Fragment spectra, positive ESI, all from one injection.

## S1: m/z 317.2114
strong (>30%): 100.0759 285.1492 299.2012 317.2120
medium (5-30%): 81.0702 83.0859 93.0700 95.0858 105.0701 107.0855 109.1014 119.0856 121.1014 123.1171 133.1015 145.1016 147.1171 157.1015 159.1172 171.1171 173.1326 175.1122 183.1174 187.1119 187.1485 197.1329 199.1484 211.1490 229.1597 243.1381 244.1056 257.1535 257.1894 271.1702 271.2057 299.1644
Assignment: Composition C20H29O3+; not identified further. (p = 1.00). It comes off at 9.9 min.
Assigned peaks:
81.0702 = C6H9+
83.0859 = C6H11+
93.0700 = C7H9+
95.0858 = C7H11+
105.0701 = C8H9+
107.0855 = C8H11+
109.1014 = C8H13+
119.0856 = C9H11+ (C11H18O3 lost)
121.1014 = C9H13+ (C11H16O3 lost)
123.1171 = C9H15+ (C11H14O3 lost)
133.1015 = C10H13+ (C10H16O3 lost)
145.1016 = C11H13+ (C9H16O3 lost)
147.1171 = C11H15+ (C9H14O3 lost)
157.1015 = C12H13+ (C8H16O3 lost)
159.1172 = C12H15+ (C8H14O3 lost)
171.1171 = C13H15+ (C7H14O3 lost)
173.1326 = C13H17+ (C7H12O3 lost)
175.1122 = C12H15O+ (C8H14O2 lost)
183.1174 = C14H15+ (C6H14O3 lost)
187.1119 = C13H15O+ (C7H14O2 lost)
187.1485 = C14H19+ (C6H10O3 lost)
197.1329 = C15H17+ (C5H12O3 lost)
199.1484 = C15H19+ (C5H10O3 lost)
211.1490 = C16H19+ (C4H10O3 lost)
229.1597 = C16H21O+ (C4H8O2 lost)
243.1381 = C16H19O2+ (C4H10O lost)
257.1535 = C17H21O2+ (C3H8O lost)
257.1894 = C18H25O+ (C2H4O2 lost)
271.1702 = C18H23O2+ (C2H6O lost)
271.2057 = C19H27O+ (CH2O2 lost)
299.2012 = C20H27O2+ (H2O lost)
317.2120 = precursor

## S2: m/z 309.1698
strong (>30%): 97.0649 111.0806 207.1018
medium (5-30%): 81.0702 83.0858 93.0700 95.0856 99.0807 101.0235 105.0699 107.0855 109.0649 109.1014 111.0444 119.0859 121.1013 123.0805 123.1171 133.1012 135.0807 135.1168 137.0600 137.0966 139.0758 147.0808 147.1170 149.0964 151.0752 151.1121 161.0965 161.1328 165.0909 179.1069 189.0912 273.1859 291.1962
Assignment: Composition C17H25O5+; not identified further. (p = 0.97). It comes off at 9.8 min.
Assigned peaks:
81.0702 = C6H9+
83.0858 = C6H11+
93.0700 = C7H9+
95.0856 = C7H11+
97.0649 = C6H9O+
99.0807 = C6H11O+
101.0235 = C4H5O3+
105.0699 = C8H9+
107.0855 = C8H11+
109.0649 = C7H9O+
109.1014 = C8H13+
111.0444 = C6H7O2+ (C11H18O3 lost)
111.0806 = C7H11O+ (C10H14O4 lost)
119.0859 = C9H11+ (C8H14O5 lost)
121.1013 = C9H13+ (C8H12O5 lost)
123.0805 = C8H11O+ (C9H14O4 lost)
123.1171 = C9H15+ (C8H10O5 lost)
133.1012 = C10H13+ (C7H12O5 lost)
135.0807 = C9H11O+ (C8H14O4 lost)
135.1168 = C10H15+ (C7H10O5 lost)
137.0600 = C8H9O2+ (C9H16O3 lost)
137.0966 = C9H13O+ (C8H12O4 lost)
139.0758 = C8H11O2+ (C9H14O3 lost)
147.0808 = C10H11O+ (C7H14O4 lost)
147.1170 = C11H15+ (C6H10O5 lost)
149.0964 = C10H13O+ (C7H12O4 lost)
151.0752 = C9H11O2+ (C8H14O3 lost)
151.1121 = C10H15O+ (C7H10O4 lost)
161.0965 = C11H13O+ (C6H12O4 lost)
161.1328 = C12H17+ (C5H8O5 lost)
165.0909 = C10H13O2+ (C7H12O3 lost)
179.1069 = C11H15O2+ (C6H10O3 lost)
189.0912 = C12H13O2+ (C5H12O3 lost)
207.1018 = C12H15O3+ (C5H10O2 lost)

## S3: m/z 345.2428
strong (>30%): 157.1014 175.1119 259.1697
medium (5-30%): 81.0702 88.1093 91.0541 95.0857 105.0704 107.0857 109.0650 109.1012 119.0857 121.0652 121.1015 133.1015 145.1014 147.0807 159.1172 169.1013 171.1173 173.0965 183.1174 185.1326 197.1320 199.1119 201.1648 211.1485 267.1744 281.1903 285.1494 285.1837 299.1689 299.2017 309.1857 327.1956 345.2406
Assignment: Composition C22H33O3+; not identified further. (p = 0.98). It comes off at 9.8 min.
Assigned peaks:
81.0702 = C6H9+
91.0541 = C7H7+
95.0857 = C7H11+
105.0704 = C8H9+
107.0857 = C8H11+
109.0650 = C7H9O+
109.1012 = C8H13+
119.0857 = C9H11+
121.0652 = C8H9O+
121.1015 = C9H13+
133.1015 = C10H13+
145.1014 = C11H13+
147.0807 = C10H11O+ (C12H22O2 lost)
157.1014 = C12H13+ (C10H20O3 lost)
159.1172 = C12H15+ (C10H18O3 lost)
169.1013 = C13H13+ (C9H20O3 lost)
171.1173 = C13H15+ (C9H18O3 lost)
173.0965 = C12H13O+ (C10H20O2 lost)
175.1119 = C12H15O+ (C10H18O2 lost)
183.1174 = C14H15+ (C8H18O3 lost)
185.1326 = C14H17+ (C8H16O3 lost)
197.1320 = C15H17+ (C7H16O3 lost)
199.1119 = C14H15O+ (C8H18O2 lost)
201.1648 = C15H21+ (C7H12O3 lost)
211.1485 = C16H19+ (C6H14O3 lost)
259.1697 = C17H23O2+ (C5H10O lost)
267.1744 = C19H23O+ (C3H10O2 lost)
281.1903 = C20H25O+ (C2H8O2 lost)
299.2017 = C20H27O2+ (C2H6O lost)
345.2406 = precursor

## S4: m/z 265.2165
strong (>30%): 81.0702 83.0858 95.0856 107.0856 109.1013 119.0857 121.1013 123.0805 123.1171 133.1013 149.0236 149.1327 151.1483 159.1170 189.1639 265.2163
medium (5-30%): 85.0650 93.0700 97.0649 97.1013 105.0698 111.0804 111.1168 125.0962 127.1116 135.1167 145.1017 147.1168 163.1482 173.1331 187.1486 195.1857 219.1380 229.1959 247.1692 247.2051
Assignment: Composition C17H29O2+; not identified further. (p = 0.99). It comes off at 9.9 min.
Assigned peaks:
81.0702 = C6H9+ (C11H20O2 lost)
83.0858 = C6H11+ (C11H18O2 lost)
85.0650 = C5H9O+ (C12H20O lost)
93.0700 = C7H9+ (C10H20O2 lost)
95.0856 = C7H11+ (C10H18O2 lost)
97.0649 = C6H9O+ (C11H20O lost)
97.1013 = C7H13+ (C10H16O2 lost)
105.0698 = C8H9+ (C9H20O2 lost)
107.0856 = C8H11+ (C9H18O2 lost)
109.1013 = C8H13+ (C9H16O2 lost)
111.0804 = C7H11O+ (C10H18O lost)
111.1168 = C8H15+ (C9H14O2 lost)
119.0857 = C9H11+ (C8H18O2 lost)
121.1013 = C9H13+ (C8H16O2 lost)
123.0805 = C8H11O+ (C9H18O lost)
123.1171 = C9H15+ (C8H14O2 lost)
125.0962 = C8H13O+ (C9H16O lost)
127.1116 = C8H15O+ (C9H14O lost)
133.1013 = C10H13+ (C7H16O2 lost)
135.1167 = C10H15+ (C7H14O2 lost)
145.1017 = C11H13+ (C6H16O2 lost)
147.1168 = C11H15+ (C6H14O2 lost)
149.1327 = C11H17+ (C6H12O2 lost)
151.1483 = C11H19+ (C6H10O2 lost)
163.1482 = C12H19+ (C5H10O2 lost)
187.1486 = C14H19+ (C3H10O2 lost)
189.1639 = C14H21+ (C3H8O2 lost)
229.1959 = C17H25+ (2 H2O lost)
247.2051 = C17H27O+ (H2O lost)
265.2163 = precursor

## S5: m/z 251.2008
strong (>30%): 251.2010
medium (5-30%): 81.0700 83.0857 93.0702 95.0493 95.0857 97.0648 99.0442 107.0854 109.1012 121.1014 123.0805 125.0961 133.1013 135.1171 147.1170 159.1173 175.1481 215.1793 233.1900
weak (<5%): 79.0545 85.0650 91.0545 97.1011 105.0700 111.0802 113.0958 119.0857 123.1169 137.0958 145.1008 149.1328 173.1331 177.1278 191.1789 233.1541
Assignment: Composition C16H27O2+; not identified further. (p = 1.00). It comes off at 9.9 min.
Assigned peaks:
79.0545 = C6H7+ (C10H20O2 lost)
81.0700 = C6H9+ (C10H18O2 lost)
83.0857 = C6H11+ (C10H16O2 lost)
85.0650 = C5H9O+ (C11H18O lost)
91.0545 = C7H7+ (C9H20O2 lost)
93.0702 = C7H9+ (C9H18O2 lost)
95.0493 = C6H7O+ (C10H20O lost)
95.0857 = C7H11+ (C9H16O2 lost)
97.0648 = C6H9O+ (C10H18O lost)
97.1011 = C7H13+ (C9H14O2 lost)
99.0442 = C5H7O2+ (C11H20 lost)
105.0700 = C8H9+ (C8H18O2 lost)
107.0854 = C8H11+ (C8H16O2 lost)
109.1012 = C8H13+ (C8H14O2 lost)
111.0802 = C7H11O+ (C9H16O lost)
113.0958 = C7H13O+ (C9H14O lost)
119.0857 = C9H11+ (C7H16O2 lost)
121.1014 = C9H13+ (C7H14O2 lost)
123.0805 = C8H11O+ (C8H16O lost)
123.1169 = C9H15+ (C7H12O2 lost)
125.0961 = C8H13O+ (C8H14O lost)
133.1013 = C10H13+ (C6H14O2 lost)
135.1171 = C10H15+ (C6H12O2 lost)
137.0958 = C9H13O+ (C7H14O lost)
147.1170 = C11H15+ (C5H12O2 lost)
149.1328 = C11H17+ (C5H10O2 lost)
173.1331 = C13H17+ (C3H10O2 lost)
175.1481 = C13H19+ (C3H8O2 lost)
177.1278 = C12H17O+ (C4H10O lost)
191.1789 = C14H23+ (C2H4O2 lost)
215.1793 = C16H23+ (2 H2O lost)
233.1900 = C16H25O+ (H2O lost)
251.2010 = precursor

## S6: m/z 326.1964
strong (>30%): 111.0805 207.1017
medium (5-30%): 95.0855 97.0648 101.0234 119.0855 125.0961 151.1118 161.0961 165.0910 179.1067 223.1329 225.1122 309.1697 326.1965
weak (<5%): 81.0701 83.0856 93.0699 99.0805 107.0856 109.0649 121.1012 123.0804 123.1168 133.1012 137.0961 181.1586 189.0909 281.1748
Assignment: Ion formula probably C17H28NO5+. (p = 0.88). It comes off at 9.8 min.
Assigned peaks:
95.0855 = C7H11+
97.0648 = C6H9O+
101.0234 = C4H5O3+
107.0856 = C8H11+
111.0805 = C7H11O+
119.0855 = C9H11+
121.1012 = C9H13+
123.1168 = C9H15+
125.0961 = C8H13O+
137.0961 = C9H13O+ (C8H15NO4 lost)
151.1118 = C10H15O+ (C7H13NO4 lost)
161.0961 = C11H13O+ (C6H15NO4 lost)
165.0910 = C10H13O2+ (C7H15NO3 lost)
179.1067 = C11H15O2+ (C6H13NO3 lost)
207.1017 = C12H15O3+ (C5H13NO2 lost)
223.1329 = C13H19O3+ (C4H9NO2 lost)
225.1122 = C12H17O4+ (C5H11NO lost)
309.1697 = C17H25O5+ (NH3 lost)
326.1965 = precursor

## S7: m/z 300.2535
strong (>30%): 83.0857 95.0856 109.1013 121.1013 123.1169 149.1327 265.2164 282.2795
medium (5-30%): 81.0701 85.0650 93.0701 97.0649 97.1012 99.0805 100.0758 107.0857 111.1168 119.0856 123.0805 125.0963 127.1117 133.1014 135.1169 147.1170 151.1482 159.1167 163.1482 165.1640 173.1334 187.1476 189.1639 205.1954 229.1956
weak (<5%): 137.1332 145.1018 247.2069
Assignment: Ion C17H34NO3+, likely [M+NH4]+ of C17H30O3; structure open. (p = 0.95). It comes off at 9.9 min.
Assigned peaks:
81.0701 = C6H9+
83.0857 = C6H11+
85.0650 = C5H9O+
93.0701 = C7H9+
95.0856 = C7H11+
97.0649 = C6H9O+
97.1012 = C7H13+
99.0805 = C6H11O+
107.0857 = C8H11+ (C9H23NO3 lost)
109.1013 = C8H13+ (C9H21NO3 lost)
111.1168 = C8H15+ (C9H19NO3 lost)
119.0856 = C9H11+ (C8H23NO3 lost)
121.1013 = C9H13+ (C8H21NO3 lost)
123.0805 = C8H11O+ (C9H23NO2 lost)
123.1169 = C9H15+ (C8H19NO3 lost)
125.0963 = C8H13O+ (C9H21NO2 lost)
127.1117 = C8H15O+ (C9H19NO2 lost)
133.1014 = C10H13+ (C7H21NO3 lost)
135.1169 = C10H15+ (C7H19NO3 lost)
137.1332 = C10H17+ (C7H17NO3 lost)
145.1018 = C11H13+ (C6H21NO3 lost)
147.1170 = C11H15+ (C6H19NO3 lost)
149.1327 = C11H17+ (C6H17NO3 lost)
151.1482 = C11H19+ (C6H15NO3 lost)
159.1167 = C12H15+ (C5H19NO3 lost)
163.1482 = C12H19+ (C5H15NO3 lost)
165.1640 = C12H21+ (C5H13NO3 lost)
187.1476 = C14H19+ (C3H15NO3 lost)
189.1639 = C14H21+ (C3H13NO3 lost)
205.1954 = C15H25+ (C2H9NO3 lost)
229.1956 = C17H25+ (H9NO3 lost)
265.2164 = C17H29O2+ (H2O + NH3 lost)

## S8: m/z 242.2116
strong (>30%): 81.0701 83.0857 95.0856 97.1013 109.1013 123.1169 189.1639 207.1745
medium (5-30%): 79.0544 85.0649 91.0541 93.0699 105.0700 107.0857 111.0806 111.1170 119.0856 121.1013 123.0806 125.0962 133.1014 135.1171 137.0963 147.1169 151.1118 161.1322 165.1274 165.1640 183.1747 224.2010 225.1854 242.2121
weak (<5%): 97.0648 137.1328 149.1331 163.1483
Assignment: Composition C14H28NO2+; not identified further. (p = 1.00). It comes off at 9.8 min.
Assigned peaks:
79.0544 = C6H7+ (C8H21NO2 lost)
81.0701 = C6H9+ (C8H19NO2 lost)
83.0857 = C6H11+ (C8H17NO2 lost)
85.0649 = C5H9O+ (C9H19NO lost)
91.0541 = C7H7+ (C7H21NO2 lost)
93.0699 = C7H9+ (C7H19NO2 lost)
95.0856 = C7H11+ (C7H17NO2 lost)
97.0648 = C6H9O+ (C8H19NO lost)
97.1013 = C7H13+ (C7H15NO2 lost)
105.0700 = C8H9+ (C6H19NO2 lost)
107.0857 = C8H11+ (C6H17NO2 lost)
109.1013 = C8H13+ (C6H15NO2 lost)
111.0806 = C7H11O+ (C7H17NO lost)
111.1170 = C8H15+ (C6H13NO2 lost)
119.0856 = C9H11+ (C5H17NO2 lost)
121.1013 = C9H13+ (C5H15NO2 lost)
123.0806 = C8H11O+ (C6H17NO lost)
123.1169 = C9H15+ (C5H13NO2 lost)
125.0962 = C8H13O+ (C6H15NO lost)
133.1014 = C10H13+ (C4H15NO2 lost)
137.1328 = C10H17+ (C4H11NO2 lost)
147.1169 = C11H15+ (C3H13NO2 lost)
149.1331 = C11H17+ (C3H11NO2 lost)
161.1322 = C12H17+ (C2H11NO2 lost)
163.1483 = C12H19+ (C2H9NO2 lost)
165.1274 = C11H17O+ (C3H11NO lost)
165.1640 = C12H21+ (C2H7NO2 lost)
183.1747 = C12H23O+ (C2H5NO lost)
189.1639 = C14H21+ (2 H2O + NH3 lost)
207.1745 = C14H23O+ (H2O + NH3 lost)
224.2010 = C14H26NO+ (H2O lost)
225.1854 = C14H25O2+ (NH3 lost)
242.2121 = precursor

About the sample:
Source given for the study: environmental samples
Instrument: Q Exactive
Preparation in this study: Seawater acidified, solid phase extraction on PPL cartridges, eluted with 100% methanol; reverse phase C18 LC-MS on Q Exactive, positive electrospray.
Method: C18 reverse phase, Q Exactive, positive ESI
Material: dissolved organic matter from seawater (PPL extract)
Extract: solid phase extraction (PPL), methanol
Data set: Lab ETNP 2017 and 2018
